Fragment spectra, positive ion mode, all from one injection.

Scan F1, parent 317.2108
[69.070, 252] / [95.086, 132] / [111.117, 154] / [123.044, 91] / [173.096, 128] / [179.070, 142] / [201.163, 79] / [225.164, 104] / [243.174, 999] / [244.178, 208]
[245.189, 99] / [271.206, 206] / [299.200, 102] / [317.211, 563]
Ion formula C20H29O3+; adduct and structure open. Observed at 648 s.
Fragment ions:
  69.070: C5H9+
  95.086: C7H11+
  111.117: C8H15+
  123.044: C7H7O2+
  173.096: C12H13O+
  179.070: C10H11O3+
  225.164: C17H21+ loss of C3H8O3
  243.174: C17H23O+ loss of C3H6O2
  271.206: C19H27O+ loss of CH2O2
  317.211: C20H29O3+ (precursor)

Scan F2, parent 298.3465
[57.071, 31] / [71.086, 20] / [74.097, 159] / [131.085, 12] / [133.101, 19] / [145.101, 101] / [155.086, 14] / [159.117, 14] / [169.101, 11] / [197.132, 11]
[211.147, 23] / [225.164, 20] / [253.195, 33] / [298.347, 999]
Ion formula C20H44N+; adduct and structure open. Likely class: Organonitrogen compounds. Observed at 648 s.
Fragment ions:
  57.071: C4H9+
  71.086: C5H11+
  74.097: C4H12N+
  298.347: C20H44N+ (precursor)

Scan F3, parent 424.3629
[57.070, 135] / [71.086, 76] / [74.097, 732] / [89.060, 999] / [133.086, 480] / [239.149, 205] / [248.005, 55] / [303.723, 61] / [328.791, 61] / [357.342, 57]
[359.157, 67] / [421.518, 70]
Ion formula C22H50NO6+; adduct and structure open. Likely class: Organooxygen compounds. Observed at 651 s.
Fragment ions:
  57.070: C4H9+
  71.086: C5H11+
  239.149: C10H23O6+

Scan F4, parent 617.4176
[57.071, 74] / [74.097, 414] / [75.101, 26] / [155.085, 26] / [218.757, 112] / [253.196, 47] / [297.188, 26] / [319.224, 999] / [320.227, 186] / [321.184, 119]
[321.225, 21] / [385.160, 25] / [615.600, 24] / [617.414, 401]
Not annotated. Observed at 653 s.

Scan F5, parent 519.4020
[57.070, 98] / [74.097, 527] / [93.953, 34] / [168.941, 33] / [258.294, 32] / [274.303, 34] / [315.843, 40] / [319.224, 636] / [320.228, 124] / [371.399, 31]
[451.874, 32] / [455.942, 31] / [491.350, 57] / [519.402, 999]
Unassigned. Observed at 659 s.

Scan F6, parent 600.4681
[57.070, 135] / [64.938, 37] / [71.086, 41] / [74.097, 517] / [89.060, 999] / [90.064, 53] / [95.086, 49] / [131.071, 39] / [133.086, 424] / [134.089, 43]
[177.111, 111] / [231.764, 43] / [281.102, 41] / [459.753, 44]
Ion formula C30H66NO10+; adduct and structure open. Likely class: Organooxygen compounds. Observed at 660 s.
Fragment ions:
  57.070: C4H9+
  71.086: C5H11+
  89.060: C4H9O2+
  95.086: C7H11+
  133.086: C6H13O3+

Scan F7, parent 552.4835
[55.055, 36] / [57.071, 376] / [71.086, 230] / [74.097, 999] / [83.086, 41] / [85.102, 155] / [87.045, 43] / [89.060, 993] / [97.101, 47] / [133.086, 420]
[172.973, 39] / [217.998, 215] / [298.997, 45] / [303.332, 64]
Ion formula C30H66NO7+; adduct and structure open. Likely class: Organooxygen compounds. Observed at 662 s.
Fragment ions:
  57.071: C4H9+
  71.086: C5H11+
  83.086: C6H11+
  85.102: C6H13+
  87.045: C4H7O2+
  97.101: C7H13+

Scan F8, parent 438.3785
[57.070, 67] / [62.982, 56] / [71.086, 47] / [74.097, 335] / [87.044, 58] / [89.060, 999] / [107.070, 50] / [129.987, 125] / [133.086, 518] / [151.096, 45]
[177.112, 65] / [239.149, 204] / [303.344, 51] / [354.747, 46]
Ion formula C23H52NO6+; adduct and structure open. Likely class: Organooxygen compounds. Observed at 667 s.
Fragment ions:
  57.070: C4H9+
  71.086: C5H11+
  87.044: C4H7O2+
  107.070: C4H11O3+
  151.096: C6H15O4+
  239.149: C10H23O6+

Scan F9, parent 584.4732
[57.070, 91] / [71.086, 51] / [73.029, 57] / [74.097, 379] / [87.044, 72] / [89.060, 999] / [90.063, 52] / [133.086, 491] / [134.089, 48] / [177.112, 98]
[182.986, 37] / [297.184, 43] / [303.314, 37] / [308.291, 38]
Ion formula C30H66NO9+; adduct and structure open. Observed at 670 s.
Fragment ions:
  57.070: C4H9+
  71.086: C5H11+
  73.029: C3H5O2+
  87.044: C4H7O2+
  89.060: C4H9O2+
  133.086: C6H13O3+
  177.112: C8H17O4+

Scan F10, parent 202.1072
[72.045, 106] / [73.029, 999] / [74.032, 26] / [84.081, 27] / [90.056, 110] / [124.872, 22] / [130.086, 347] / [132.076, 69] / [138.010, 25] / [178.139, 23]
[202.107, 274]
Ion formula C9H16NO4+; adduct and structure open. Observed at 671 s.
Fragment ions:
  72.045: C3H6NO+
  73.029: C3H5O2+
  90.056: C3H8NO2+
  130.086: C6H12NO2+ loss of C3H4O2
  202.107: C9H16NO4+ (precursor)

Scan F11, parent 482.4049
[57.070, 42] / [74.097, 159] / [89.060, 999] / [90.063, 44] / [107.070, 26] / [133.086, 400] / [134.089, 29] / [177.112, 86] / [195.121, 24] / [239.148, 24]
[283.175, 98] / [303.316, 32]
C25H56NO7+; most likely C25H52O7 as [M+NH4]+. No structure assigned. Observed at 672 s.
Fragment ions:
  57.070: C4H9+
  283.175: C12H27O7+
Chance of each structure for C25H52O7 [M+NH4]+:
  CCCCCCCCCCCCCOCCOCCOCCOCCOCCOCCO 21%
  CCCCCCCCCCCC(C)OCCOCCOCCOCCOCCOCCO (in silico) 12%
  CC(C)CCCCCCCCCCOCCOCCOCCOCCOCCOCCO 3%
  not listed 64%

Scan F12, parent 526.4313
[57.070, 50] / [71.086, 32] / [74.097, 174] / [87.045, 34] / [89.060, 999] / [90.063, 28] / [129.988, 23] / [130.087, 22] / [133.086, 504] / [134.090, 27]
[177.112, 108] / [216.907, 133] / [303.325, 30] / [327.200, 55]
C27H60NO8+; most likely C27H56O8 as [M+NH4]+. No structure assigned. Observed at 676 s.
Fragment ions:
  57.070: C4H9+
Chance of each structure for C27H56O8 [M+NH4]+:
  CCCCCCCCCCCCCOCCOCCOCCOCCOCCOCCOCCO 19%
  CCCCCCCCCCCC(C)OCCOCCOCCOCCOCCOCCOCCO (in silico) 10%
  not listed 71%

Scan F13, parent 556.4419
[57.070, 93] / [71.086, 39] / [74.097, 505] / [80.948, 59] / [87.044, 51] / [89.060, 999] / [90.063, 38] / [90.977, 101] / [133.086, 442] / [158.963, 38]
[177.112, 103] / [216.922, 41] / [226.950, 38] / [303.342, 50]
Ion formula C28H62NO9+; adduct and structure open. Observed at 678 s.
Fragment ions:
  57.070: C4H9+
  87.044: C4H7O2+
  89.060: C4H9O2+
  133.086: C6H13O3+
  177.112: C8H17O4+

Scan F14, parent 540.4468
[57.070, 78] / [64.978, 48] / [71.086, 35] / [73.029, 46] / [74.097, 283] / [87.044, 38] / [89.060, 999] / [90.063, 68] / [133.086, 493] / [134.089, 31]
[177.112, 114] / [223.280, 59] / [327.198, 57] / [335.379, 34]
Ion formula C28H62NO8+; adduct and structure open. Likely class: Organooxygen compounds. Observed at 684 s.
Fragment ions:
  57.070: C4H9+
  73.029: C3H5O2+

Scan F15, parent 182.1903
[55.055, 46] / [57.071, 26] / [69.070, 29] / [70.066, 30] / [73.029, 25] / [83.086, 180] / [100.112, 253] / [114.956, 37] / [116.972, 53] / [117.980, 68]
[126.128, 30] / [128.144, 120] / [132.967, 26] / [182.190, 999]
Ion formula C12H24N+; adduct and structure open. Observed at 684 s.
Fragment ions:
  55.055: C4H7+
  57.071: C4H9+
  69.070: C5H9+
  70.066: C4H8N+
  83.086: C6H11+ loss of C6H13N
  100.112: C6H14N+ loss of C6H10
  126.128: C8H16N+ loss of C4H8
  128.144: C8H18N+ loss of C4H6
  182.190: C12H24N+ (precursor)

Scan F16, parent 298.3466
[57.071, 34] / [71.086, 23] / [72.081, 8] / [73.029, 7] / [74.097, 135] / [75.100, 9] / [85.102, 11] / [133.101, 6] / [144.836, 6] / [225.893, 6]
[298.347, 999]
Ion formula C20H44N+; adduct and structure open. Observed at 689 s.
Fragment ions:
  57.071: C4H9+
  71.086: C5H11+
  72.081: C4H10N+
  74.097: C4H12N+
  85.102: C6H13+
  298.347: C20H44N+ (precursor)

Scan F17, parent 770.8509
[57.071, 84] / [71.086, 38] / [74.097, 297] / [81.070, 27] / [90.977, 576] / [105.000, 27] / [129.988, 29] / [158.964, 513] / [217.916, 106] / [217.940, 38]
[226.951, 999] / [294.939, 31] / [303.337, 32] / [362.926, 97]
Unassigned. Observed at 689 s.

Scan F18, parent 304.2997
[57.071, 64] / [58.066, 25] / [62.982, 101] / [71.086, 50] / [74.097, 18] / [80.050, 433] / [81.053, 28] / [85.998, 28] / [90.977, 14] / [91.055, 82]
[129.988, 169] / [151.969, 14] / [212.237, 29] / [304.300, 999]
[M]+ of C21H38N: Cetylpyridinium, CCCCCCCCCCCCCCCC[n+]1ccccc1, or an isomer much like it. Observed at 690 s.
Fragment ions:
  57.071: C4H9+
  58.066: C3H8N+
  71.086: C5H11+
  74.097: C4H12N+
  80.050: C5H6N+
  91.055: C7H7+
  212.237: C14H30N+ loss of C7H8
  304.300: C21H38N+ (precursor)
Chance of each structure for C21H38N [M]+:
  Cetylpyridinium, CCCCCCCCCCCCCCCC[n+]1ccccc1 93%
  not listed 7%

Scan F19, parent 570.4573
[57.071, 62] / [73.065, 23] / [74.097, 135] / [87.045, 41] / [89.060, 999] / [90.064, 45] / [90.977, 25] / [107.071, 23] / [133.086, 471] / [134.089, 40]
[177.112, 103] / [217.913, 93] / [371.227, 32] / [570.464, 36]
C29H64NO9+; most likely C29H60O9 as [M+NH4]+. No structure assigned. Likely class: Organooxygen compounds. Observed at 695 s.
Fragment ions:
  57.071: C4H9+
  87.045: C4H7O2+
  89.060: C4H9O2+
  133.086: C6H13O3+
  177.112: C8H17O4+
  570.464: C29H64NO9+ (precursor)
Chance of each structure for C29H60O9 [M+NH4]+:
  CCCCCCCCCCCC(C)OCCOCCOCCOCCOCCOCCOCCOCCO 26%
  CCCCCCCCCCCCCOCCOCCOCCOCCOCCOCCOCCOCCO 14%
  CCCCCCCCCCC(CC)OCCOCCOCCOCCOCCOCCOCCOCCO (in silico) 4%
  CCCCCCC(CCCCCC)OCCOCCOCCOCCOCCOCCOCCOCCO (in silico) 3%
  not listed 53%

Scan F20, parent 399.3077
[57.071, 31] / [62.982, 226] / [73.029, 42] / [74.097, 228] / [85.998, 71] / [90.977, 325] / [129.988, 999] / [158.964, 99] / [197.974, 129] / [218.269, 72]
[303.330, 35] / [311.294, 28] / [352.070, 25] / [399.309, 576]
Not annotated. Observed at 698 s.

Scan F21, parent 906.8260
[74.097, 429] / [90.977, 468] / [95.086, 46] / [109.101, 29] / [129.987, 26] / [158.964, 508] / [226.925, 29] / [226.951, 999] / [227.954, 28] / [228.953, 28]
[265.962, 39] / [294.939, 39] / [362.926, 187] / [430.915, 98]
Not annotated. Observed at 701 s.

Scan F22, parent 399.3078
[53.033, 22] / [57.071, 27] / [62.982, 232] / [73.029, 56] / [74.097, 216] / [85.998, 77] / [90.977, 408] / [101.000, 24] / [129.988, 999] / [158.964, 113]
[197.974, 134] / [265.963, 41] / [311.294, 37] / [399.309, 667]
Unassigned. Observed at 704 s.

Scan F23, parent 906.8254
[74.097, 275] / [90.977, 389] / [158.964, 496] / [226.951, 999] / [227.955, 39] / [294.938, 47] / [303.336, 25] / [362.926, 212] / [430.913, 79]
Unassigned. Observed at 707 s.

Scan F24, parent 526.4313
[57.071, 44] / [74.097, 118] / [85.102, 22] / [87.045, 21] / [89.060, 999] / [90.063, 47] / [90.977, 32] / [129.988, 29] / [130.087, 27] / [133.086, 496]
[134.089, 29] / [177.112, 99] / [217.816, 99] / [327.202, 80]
C27H60NO8+; most likely C27H56O8 as [M+NH4]+. No structure assigned. Observed at 714 s.
Fragment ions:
  57.071: C4H9+
  327.202: C14H31O8+
Chance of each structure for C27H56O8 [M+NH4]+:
  CCCCCCCCCCCCCOCCOCCOCCOCCOCCOCCOCCO 19%
  CCCCCCCCCCCC(C)OCCOCCOCCOCCOCCOCCOCCO (in silico) 10%
  not listed 71%

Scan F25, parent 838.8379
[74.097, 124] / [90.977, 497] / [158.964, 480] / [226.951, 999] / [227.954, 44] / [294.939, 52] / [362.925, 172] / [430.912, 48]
Unassigned. Observed at 721 s.

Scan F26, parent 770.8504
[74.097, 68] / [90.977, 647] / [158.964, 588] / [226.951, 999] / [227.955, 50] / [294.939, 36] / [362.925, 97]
Unknown. Observed at 724 s.

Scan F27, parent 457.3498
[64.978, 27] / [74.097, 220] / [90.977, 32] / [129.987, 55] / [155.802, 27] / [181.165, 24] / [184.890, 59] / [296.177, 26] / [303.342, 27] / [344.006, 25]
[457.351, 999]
Unknown. Observed at 734 s.

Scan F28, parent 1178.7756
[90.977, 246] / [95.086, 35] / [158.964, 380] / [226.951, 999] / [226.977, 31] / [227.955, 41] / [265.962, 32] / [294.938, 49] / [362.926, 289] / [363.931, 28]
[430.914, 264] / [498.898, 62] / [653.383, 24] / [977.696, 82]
No confident match or formula. Observed at 735 s.

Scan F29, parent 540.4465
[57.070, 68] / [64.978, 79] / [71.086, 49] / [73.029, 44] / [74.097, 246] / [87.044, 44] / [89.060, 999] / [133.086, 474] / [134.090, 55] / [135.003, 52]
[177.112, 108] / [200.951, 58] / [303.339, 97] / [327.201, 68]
Ion formula C28H62NO8+; adduct and structure open. Observed at 738 s.
Fragment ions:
  57.070: C4H9+
  71.086: C5H11+
  73.029: C3H5O2+
  87.044: C4H7O2+
  327.201: C14H31O8+

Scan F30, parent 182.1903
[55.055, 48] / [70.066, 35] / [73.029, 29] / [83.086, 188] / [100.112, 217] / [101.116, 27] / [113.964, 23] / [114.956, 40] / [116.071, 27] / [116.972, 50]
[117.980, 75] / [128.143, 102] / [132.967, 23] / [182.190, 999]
Ion formula C12H24N+; adduct and structure open. Likely class: Organonitrogen compounds. Observed at 743 s.
Fragment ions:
  55.055: C4H7+
  70.066: C4H8N+
  83.086: C6H11+ loss of C6H13N
  100.112: C6H14N+ loss of C6H10
  128.143: C8H18N+ loss of C4H6
  182.190: C12H24N+ (precursor)

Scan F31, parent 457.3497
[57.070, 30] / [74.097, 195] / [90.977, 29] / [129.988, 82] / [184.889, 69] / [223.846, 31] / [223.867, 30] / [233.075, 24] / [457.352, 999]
Not annotated. Observed at 747 s.

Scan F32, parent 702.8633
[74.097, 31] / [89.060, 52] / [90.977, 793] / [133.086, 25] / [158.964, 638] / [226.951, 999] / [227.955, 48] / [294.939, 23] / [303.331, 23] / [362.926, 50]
Unknown. Observed at 747 s.

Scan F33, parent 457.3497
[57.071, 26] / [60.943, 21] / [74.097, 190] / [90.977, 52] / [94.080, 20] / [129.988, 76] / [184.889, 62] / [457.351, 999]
No confident match or formula. Observed at 759 s.

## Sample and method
Source given for the study: environmental samples
Mass spectrometer: Q Exactive HF
Preparation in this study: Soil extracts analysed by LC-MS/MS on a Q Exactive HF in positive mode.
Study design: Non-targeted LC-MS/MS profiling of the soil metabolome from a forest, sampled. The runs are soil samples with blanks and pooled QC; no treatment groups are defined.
Sample: setting: forest; method: positive mode LC-MS/MS, Q Exactive HF; material: forest soil
Data set: Tuebingen Forest Soil Meta-Metabolome
Tags: Soil, Meta-Metabolome
